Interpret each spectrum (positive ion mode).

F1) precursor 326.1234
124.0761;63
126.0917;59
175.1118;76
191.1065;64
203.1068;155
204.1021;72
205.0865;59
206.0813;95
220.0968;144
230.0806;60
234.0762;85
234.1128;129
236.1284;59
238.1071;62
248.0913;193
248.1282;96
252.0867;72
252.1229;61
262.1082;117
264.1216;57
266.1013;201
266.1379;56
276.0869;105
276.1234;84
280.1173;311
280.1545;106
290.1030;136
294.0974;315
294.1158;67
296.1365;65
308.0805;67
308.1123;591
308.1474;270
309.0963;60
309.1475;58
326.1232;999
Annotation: Ion formula C15H20NO7+; adduct and structure open. Estimated probability 0.99. Retention 9.3 min.
Peaks: 326.1232: C15H20NO7+ precursor | 309.0963: C15H17O7+ loss of NH3 | 308.1123: C15H18NO6+ loss of H2O | 294.0974: C14H16NO6+ loss of CH4O | 290.1030: C15H16NO5+ loss of 2 H2O | 280.1173: C14H18NO5+ loss of CH2O2 | 276.0869: C14H14NO5+ loss of CH6O2 | 262.1082: C14H16NO4+ loss of CH2O2 + H2O | 252.1229: C13H18NO4+ loss of C2H2O3 | 252.0867: C12H14NO5+ loss of C3H6O2 | 248.1282: C14H18NO3+ loss of CH2O4 | 248.0913: C13H14NO4+ loss of C2H6O3 | 238.1071: C12H16NO4+ loss of C3H4O3 | 236.1284: C13H18NO3+ loss of C2H2O4 | 234.1128: C13H16NO3+ loss of C2H4O4 | 234.0762: C12H12NO4+ loss of C3H8O3 | 230.0806: C13H12NO3+ loss of C2H8O4 | 220.0968: C12H14NO3+ loss of C3H6O4 | 206.0813: C11H12NO3+ loss of C4H8O4 | 205.0865: C12H13O3+ loss of C3H7NO4 | 204.1021: C12H14NO2+ loss of C3H6O5 | 203.1068: C13H15O2+ loss of C2H5NO5 | 191.1065: C12H15O2+ loss of C3H5NO5 | 175.1118: C12H15O+ loss of C3H5NO6 | 126.0917: C7H12NO+ | 124.0761: C7H10NO+

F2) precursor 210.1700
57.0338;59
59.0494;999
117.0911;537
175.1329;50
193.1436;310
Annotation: Ion C9H24NO4+, likely [M+NH4]+ of C9H20O4; structure open. Class: Organooxygen compounds. Estimated probability 0.98. Retention 9.1 min.
Peaks: 193.1436: C9H21O4+ loss of NH3 | 175.1329: C9H19O3+ loss of H2O + NH3 | 117.0911: C6H13O2+ loss of C3H11NO2 | 59.0494: C3H7O+ loss of C6H17NO3 | 57.0338: C3H5O+ loss of C6H19NO3

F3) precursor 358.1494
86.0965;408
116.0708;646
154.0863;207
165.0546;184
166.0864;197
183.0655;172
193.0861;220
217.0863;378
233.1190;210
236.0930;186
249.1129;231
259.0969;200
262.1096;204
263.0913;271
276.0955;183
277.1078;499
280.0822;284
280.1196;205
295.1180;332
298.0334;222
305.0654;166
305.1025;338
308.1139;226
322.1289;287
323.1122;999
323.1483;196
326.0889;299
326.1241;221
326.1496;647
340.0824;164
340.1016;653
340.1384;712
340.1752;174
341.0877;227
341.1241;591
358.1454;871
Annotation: Ion formula C16H24NO8+; adduct and structure open. This ion alone may not settle the call. Estimated probability 0.93. Retention 9.1 min.
Peaks: 341.1241: C16H21O8+ loss of NH3 | 326.1241: C15H20NO7+ loss of CH4O | 323.1122: C16H19O7+ loss of H2O + NH3 | 322.1289: C16H20NO6+ loss of 2 H2O | 308.1139: C15H18NO6+ loss of CH6O2 | 305.1025: C16H17O6+ loss of 2 H2O + NH3 | 295.1180: C15H19O6+ loss of CH5NO2 | 280.0822: C13H14NO6+ loss of C3H10O2 | 277.1078: C15H17O5+ loss of CH7NO3 | 263.0913: C14H15O5+ loss of C2H9NO3 | 259.0969: C15H15O4+ loss of CH9NO4 | 249.1129: C14H17O4+ loss of C2H7NO4 | 217.0863: C13H13O3+ loss of C3H11NO5 | 193.0861: C11H13O3+ loss of C5H11NO5 | 183.0655: C9H11O4+ loss of C7H13NO4 | 166.0864: C9H12NO2+ loss of C7H12O6 | 165.0546: C9H9O3+ loss of C7H15NO5 | 154.0863: C8H12NO2+ | 116.0708: C5H10NO2+ | 86.0965: C5H12N+

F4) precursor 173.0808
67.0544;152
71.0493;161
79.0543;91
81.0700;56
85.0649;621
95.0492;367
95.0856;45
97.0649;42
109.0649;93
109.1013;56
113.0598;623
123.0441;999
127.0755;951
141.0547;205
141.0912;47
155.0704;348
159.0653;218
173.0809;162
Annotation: Ion formula C8H13O4+; adduct and structure open. Estimated probability 1.00. Retention 9.2 min.
Peaks: 173.0809: C8H13O4+ precursor | 159.0653: C7H11O4+ loss of CH2 | 155.0704: C8H11O3+ loss of H2O | 141.0547: C7H9O3+ loss of CH4O | 127.0755: C7H11O2+ loss of CH2O2 | 123.0441: C7H7O2+ loss of CH6O2 | 113.0598: C6H9O2+ loss of C2H4O2 | 109.0649: C7H9O+ loss of CH2O2 + H2O | 97.0649: C6H9O+ loss of C2H4O3 | 95.0856: C7H11+ loss of CH2O4 | 95.0492: C6H7O+ loss of C2H6O3 | 85.0649: C5H9O+ loss of C3H4O3 | 81.0700: C6H9+ loss of C2H4O4 | 79.0543: C6H7+ loss of C2H6O4 | 71.0493: C4H7O+ loss of C4H6O3 | 67.0544: C5H7+ loss of C3H6O4

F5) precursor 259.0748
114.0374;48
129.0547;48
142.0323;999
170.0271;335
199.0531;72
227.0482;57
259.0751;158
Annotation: Ion C10H15N2O4S+, likely [M+H]+ of C10H14N2O4S; structure open. Estimated probability 0.94. Retention 9.1 min.
Peaks: 259.0751: C10H15N2O4S+ precursor | 227.0482: C9H11N2O3S+ loss of CH4O | 199.0531: C8H11N2O2S+ loss of C2H4O2 | 170.0271: C7H8NO2S+ loss of C3H7NO2 | 142.0323: C6H8NOS+ loss of C4H7NO3 | 129.0547: C6H9O3+ loss of C4H6N2OS | 114.0374: C5H8NS+ loss of C5H7NO4

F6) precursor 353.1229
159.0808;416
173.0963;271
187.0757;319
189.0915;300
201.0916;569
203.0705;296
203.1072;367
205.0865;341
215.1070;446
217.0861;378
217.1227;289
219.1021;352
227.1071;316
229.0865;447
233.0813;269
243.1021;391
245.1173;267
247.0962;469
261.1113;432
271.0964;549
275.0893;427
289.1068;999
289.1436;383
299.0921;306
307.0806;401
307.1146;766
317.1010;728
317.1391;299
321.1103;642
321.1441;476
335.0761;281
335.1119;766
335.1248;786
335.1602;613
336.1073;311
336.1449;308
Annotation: Ion C17H21O8+, likely [M+H]+ of C17H20O8; structure open. Estimated probability 0.91. Retention 9.2 min.
Peaks: 335.1119: C17H19O7+ loss of H2O | 307.0806: C15H15O7+ loss of C2H6O | 299.0921: C17H15O5+ loss of 3 H2O | 289.1068: C16H17O5+ loss of CH2O2 + H2O | 271.0964: C16H15O4+ loss of CH6O4 | 247.0962: C14H15O4+ loss of C3H6O4 | 245.1173: C15H17O3+ loss of C2H4O5 | 243.1021: C15H15O3+ loss of C2H6O5 | 233.0813: C13H13O4+ loss of C4H8O4 | 229.0865: C14H13O3+ loss of C3H8O5 | 227.1071: C15H15O2+ loss of C2H6O6 | 219.1021: C13H15O3+ loss of C4H6O5 | 217.1227: C14H17O2+ loss of C3H4O6 | 217.0861: C13H13O3+ loss of C4H8O5 | 215.1070: C14H15O2+ loss of C3H6O6 | 205.0865: C12H13O3+ loss of C5H8O5 | 203.1072: C13H15O2+ loss of C4H6O6 | 203.0705: C12H11O3+ loss of C5H10O5 | 201.0916: C13H13O2+ loss of C4H8O6 | 189.0915: C12H13O2+ loss of C5H8O6 | 187.0757: C12H11O2+ loss of C5H10O6 | 173.0963: C12H13O+ loss of C5H8O7 | 159.0808: C11H11O+ loss of C6H10O7

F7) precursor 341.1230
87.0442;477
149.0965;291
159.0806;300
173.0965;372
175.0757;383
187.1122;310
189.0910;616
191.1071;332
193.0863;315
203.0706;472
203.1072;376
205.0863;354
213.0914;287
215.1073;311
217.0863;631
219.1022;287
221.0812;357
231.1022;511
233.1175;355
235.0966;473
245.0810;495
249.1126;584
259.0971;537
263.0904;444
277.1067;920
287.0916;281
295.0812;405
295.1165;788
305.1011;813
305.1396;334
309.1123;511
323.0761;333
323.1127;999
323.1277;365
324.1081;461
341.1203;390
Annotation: Ion C16H21O8+, likely [M+H]+ of C16H20O8; structure open. Estimated probability 0.91. Retention 9.2 min.
Peaks: 341.1203: C16H21O8+ precursor | 323.1127: C16H19O7+ loss of H2O | 295.0812: C14H15O7+ loss of C2H6O | 287.0916: C16H15O5+ loss of 3 H2O | 277.1067: C15H17O5+ loss of CH2O2 + H2O | 259.0971: C15H15O4+ loss of CH6O4 | 249.1126: C14H17O4+ loss of C2H4O4 | 245.0810: C14H13O4+ loss of C2H8O4 | 235.0966: C13H15O4+ loss of C3H6O4 | 233.1175: C14H17O3+ loss of C2H4O5 | 231.1022: C14H15O3+ loss of C2H6O5 | 221.0812: C12H13O4+ loss of C4H8O4 | 219.1022: C13H15O3+ loss of C3H6O5 | 217.0863: C13H13O3+ loss of C3H8O5 | 215.1073: C14H15O2+ loss of C2H6O6 | 213.0914: C14H13O2+ loss of C2H8O6 | 205.0863: C12H13O3+ loss of C4H8O5 | 203.1072: C13H15O2+ loss of C3H6O6 | 203.0706: C12H11O3+ loss of C4H10O5 | 193.0863: C11H13O3+ loss of C5H8O5 | 191.1071: C12H15O2+ loss of C4H6O6 | 189.0910: C12H13O2+ loss of C4H8O6 | 187.1122: C13H15O+ loss of C3H6O7 | 175.0757: C11H11O2+ loss of C5H10O6 | 173.0965: C12H13O+ loss of C4H8O7 | 159.0806: C11H11O+ loss of C5H10O7 | 149.0965: C10H13O+ loss of C6H8O7 | 87.0442: C4H7O2+

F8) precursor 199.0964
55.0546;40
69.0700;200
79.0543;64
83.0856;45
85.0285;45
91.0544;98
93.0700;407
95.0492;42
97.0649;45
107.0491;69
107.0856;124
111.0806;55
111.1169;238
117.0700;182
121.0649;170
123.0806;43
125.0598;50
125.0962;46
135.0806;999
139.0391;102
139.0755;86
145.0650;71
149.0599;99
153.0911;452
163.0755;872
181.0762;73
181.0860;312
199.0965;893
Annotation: Ion C10H15O4+, likely [M+H]+ of C10H14O4; structure open. Estimated probability 0.87. Retention 9.2 min.
Peaks: 199.0965: C10H15O4+ precursor | 181.0860: C10H13O3+ loss of H2O | 163.0755: C10H11O2+ loss of 2 H2O | 153.0911: C9H13O2+ loss of CH2O2 | 149.0599: C9H9O2+ loss of CH6O2 | 145.0650: C10H9O+ loss of 3 H2O | 139.0755: C8H11O2+ loss of C2H4O2 | 139.0391: C7H7O3+ loss of C3H8O | 135.0806: C9H11O+ loss of CH2O2 + H2O | 125.0962: C8H13O+ loss of C2H2O3 | 125.0598: C7H9O2+ loss of C3H6O2 | 123.0806: C8H11O+ loss of C2H4O3 | 121.0649: C8H9O+ loss of C2H6O3 | 117.0700: C9H9+ loss of CH6O4 | 111.1169: C8H15+ loss of C2O4 | 111.0806: C7H11O+ loss of C3H4O3 | 107.0856: C8H11+ loss of C2H4O4 | 107.0491: C7H7O+ loss of C3H8O3 | 97.0649: C6H9O+ loss of C4H6O3 | 95.0492: C6H7O+ loss of C4H8O3 | 93.0700: C7H9+ loss of C3H6O4 | 91.0544: C7H7+ loss of C3H8O4 | 85.0285: C4H5O2+ loss of C6H10O2 | 83.0856: C6H11+ loss of C4H4O4 | 79.0543: C6H7+ loss of C4H8O4 | 69.0700: C5H9+ loss of C5H6O4 | 55.0546: C4H7+ loss of C6H8O4

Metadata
Source given for the study: environmental samples
Material: algae extract 15% in marine DOM
Method: laboratory 24
Extract: PPL solid-phase extraction
Data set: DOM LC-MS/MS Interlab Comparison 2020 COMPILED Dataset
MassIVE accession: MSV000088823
